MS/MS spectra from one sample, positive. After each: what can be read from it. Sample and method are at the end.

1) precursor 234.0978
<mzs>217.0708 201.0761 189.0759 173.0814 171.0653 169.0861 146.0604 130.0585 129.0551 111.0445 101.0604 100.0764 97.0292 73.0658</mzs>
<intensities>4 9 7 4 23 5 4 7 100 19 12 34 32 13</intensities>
<ion>"" "" "C8H13O5+ (loss of CH3NO)" "" "C8H11O4+ (loss of CH5NO2)" "" "" "" "C6H9O3+" "C6H7O2+" "C5H9O2+" "" "C5H5O2+" "C4H9O+"</ion>
Call: Composition C9H16NO6+; not identified further. Confidence 0.97. RT 2.7 min.

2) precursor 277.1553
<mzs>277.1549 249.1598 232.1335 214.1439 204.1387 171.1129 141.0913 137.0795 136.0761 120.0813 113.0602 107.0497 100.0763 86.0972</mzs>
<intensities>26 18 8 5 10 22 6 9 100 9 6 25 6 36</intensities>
<ion>"precursor" "C14H21N2O2+ (loss of CO)" "C14H18NO2+ (loss of CH3NO)" "" "" "C8H15N2O2+" "" "" "C8H10NO+" "" "" "C7H7O+" "" "C5H12N+"</ion>
Call: Tentative: Cyclo(Tyr-Leu) (C15H20N2O3, [M+H]+), CC(C)CC1NC(=O)C(Cc2ccc(O)cc2)NC1=O, or a close isomer. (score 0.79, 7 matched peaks). RT 2.9 min.

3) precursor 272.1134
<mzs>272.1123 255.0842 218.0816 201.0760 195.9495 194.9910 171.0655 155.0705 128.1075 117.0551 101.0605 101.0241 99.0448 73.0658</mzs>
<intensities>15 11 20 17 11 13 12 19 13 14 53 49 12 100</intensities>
<ion>"precursor" "" "C12H12NO3+ (loss of 3 H2O)" "C9H13O5+ (loss of C3H5NO)" "" "" "C8H11O4+" "C8H11O3+" "C7H14NO+" "C5H9O3+" "C5H9O2+" "C4H5O3+" "C5H7O2+" "C4H9O+"</ion>
Call: Composition C12H18NO6+; not identified further. Confidence 1.00. RT 2.7 min.

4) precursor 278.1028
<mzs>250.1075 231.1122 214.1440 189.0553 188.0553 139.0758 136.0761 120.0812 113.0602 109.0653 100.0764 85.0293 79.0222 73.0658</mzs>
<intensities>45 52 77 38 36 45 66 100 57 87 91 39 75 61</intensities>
<ion>"C13H16NO4+ (loss of CO)" "" "" "C11H9O3+ (loss of C3H7NO2)" "C7H10NO5+ (loss of C7H6)" "C8H11O2+" "C8H10NO+" "C8H10N+" "C6H9O2+" "C7H9O+" "C5H10NO+" "C4H5O2+" "" "C4H9O+"</ion>
Call: C14H16NO5+; most likely C14H15NO5 as [M+H]+. No structure assigned. Confidence 0.78. RT 2.9 min.

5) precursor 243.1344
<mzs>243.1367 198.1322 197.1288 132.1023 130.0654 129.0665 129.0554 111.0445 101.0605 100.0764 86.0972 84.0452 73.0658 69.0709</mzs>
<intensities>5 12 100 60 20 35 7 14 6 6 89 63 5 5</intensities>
<ion>"precursor" "" "C10H17N2O2+ (loss of CH2O2)" "C6H14NO2+" "" "C5H9N2O2+" "" "" "" "C5H10NO+" "C5H12N+" "C4H6NO+" "" "C5H9+"</ion>
Call: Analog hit: Pyroglutamylvaline | CC(C)C(NC(=O)C1CCC(=O)N1)C(=O)O | [M+H]+ | delta +14.0157 | +CH2. Formula C11H18N2O4, [M+H]+. The scaffold is a hypothesis. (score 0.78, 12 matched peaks). RT 2.7 min.

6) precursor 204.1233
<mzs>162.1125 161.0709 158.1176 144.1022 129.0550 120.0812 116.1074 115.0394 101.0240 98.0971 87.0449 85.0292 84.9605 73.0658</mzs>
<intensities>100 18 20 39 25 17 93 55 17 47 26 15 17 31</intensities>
<ion>"C7H16NO3+ (loss of C2H2O)" "" "C8H16NO2+ (loss of CH2O2)" "C7H14NO2+ (loss of C2H4O2)" "C6H9O3+ (loss of C3H9NO)" "C8H10N+ (loss of CH8O4)" "C6H14NO+ (loss of C3H4O3)" "C5H7O3+ (loss of C4H11NO)" "C4H5O3+" "C6H12N+" "C4H7O2+" "C4H5O2+" "" "C4H9O+"</ion>
Call: Composition C9H18NO4+; not identified further. Confidence 1.00. RT 3.0 min.

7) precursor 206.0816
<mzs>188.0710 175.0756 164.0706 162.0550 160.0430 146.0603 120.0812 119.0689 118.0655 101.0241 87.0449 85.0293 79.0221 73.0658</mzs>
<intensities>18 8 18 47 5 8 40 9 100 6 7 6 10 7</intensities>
<ion>"C11H10NO2+ (loss of H2O)" "" "C9H10NO2+ (loss of C2H2O)" "C9H8NO2+ (loss of C2H4O)" "" "C9H8NO+ (loss of C2H4O2)" "C8H10N+ (loss of C3H2O3)" "" "C8H8N+ (loss of C3H4O3)" "C4H5O3+" "C4H7O2+" "C4H5O2+" "" ""</ion>
Call: C11H12NO3+; most likely C11H11NO3 as [M+H]+. No structure assigned. Confidence 0.92. RT 2.7 min.

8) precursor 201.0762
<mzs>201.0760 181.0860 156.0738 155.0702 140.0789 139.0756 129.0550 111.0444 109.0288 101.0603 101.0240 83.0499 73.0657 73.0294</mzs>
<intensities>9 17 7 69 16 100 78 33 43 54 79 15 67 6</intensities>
<ion>"precursor" "" "" "C8H11O3+ (loss of CH2O2)" "" "C8H11O2+ (loss of CH2O3)" "C6H9O3+ (loss of C3H4O2)" "C6H7O2+ (loss of C3H6O3)" "C6H5O2+ (loss of C3H8O3)" "C5H9O2+" "C4H5O3+" "C5H7O+" "C4H9O+" "C3H5O2+"</ion>
Call: Tentative composition C9H13O5+. Confidence 0.82. RT 2.8 min.

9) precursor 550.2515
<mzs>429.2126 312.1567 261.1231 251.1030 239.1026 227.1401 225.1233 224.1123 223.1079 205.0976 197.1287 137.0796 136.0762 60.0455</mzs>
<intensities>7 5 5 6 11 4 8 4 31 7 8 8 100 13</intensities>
<ion>"" "C14H22N3O5+" "" "C12H15N2O4+" "C11H15N2O4+" "" "C11H17N2O3+" "" "C11H15N2O3+" "C11H13N2O2+" "C10H17N2O2+" "" "C8H10NO+" "C2H6NO+"</ion>
Call: C25H36N5O9+; most likely C25H35N5O9 as [M+H]+. No structure assigned. Confidence 0.96. RT 2.7 min.
Possible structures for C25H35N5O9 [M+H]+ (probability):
  CC(C)CC(NC(=O)C1CCC(=O)N1)C(=O)NC(CO)C(=O)NC(Cc1ccc(O)cc1)C(=O)NCC(=O)O (in silico), p=0.12
  CCC(C)C(NC(=O)C1CCC(=O)N1)C(=O)NC(CO)C(=O)NC(Cc1ccc(O)cc1)C(=O)NCC(=O)O (in silico), p=0.04
  not listed, p=0.84

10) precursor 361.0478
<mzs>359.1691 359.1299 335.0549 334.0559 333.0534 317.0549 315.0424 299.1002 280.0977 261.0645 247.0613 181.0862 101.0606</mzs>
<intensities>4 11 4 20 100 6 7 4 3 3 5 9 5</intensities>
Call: No confident match or formula. RT 3.1 min.

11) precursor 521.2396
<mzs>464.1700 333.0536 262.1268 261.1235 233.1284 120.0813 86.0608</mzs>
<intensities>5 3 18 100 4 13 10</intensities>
<ion>"" "" "" "C14H17N2O3+" "" "C8H10N+" "C4H8NO+"</ion>
Call: Composition C28H33N4O6+; not identified further. Confidence 1.00. RT 3.1 min.

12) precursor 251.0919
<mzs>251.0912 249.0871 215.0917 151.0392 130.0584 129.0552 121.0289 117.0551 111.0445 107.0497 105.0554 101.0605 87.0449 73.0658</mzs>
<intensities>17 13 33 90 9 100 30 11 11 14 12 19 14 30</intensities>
<ion>"" "" "" "C8H7O3+" "" "C6H9O3+" "C7H5O2+" "C5H9O3+" "C6H7O2+" "C7H7O+" "C4H9O3+" "C5H9O2+" "C4H7O2+" "C4H9O+"</ion>
Call: The ion is best explained as C13H15O5+. RT 2.9 min.

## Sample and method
Source: Fusarium fujikuroi
Acquired on: Q Exactive
Sample metadata: treatment: unconditioned medium control; medium: low-nitrogen ICI medium (6 mM NH4NO3); material: culture extract
Title: Fusarium
Accession: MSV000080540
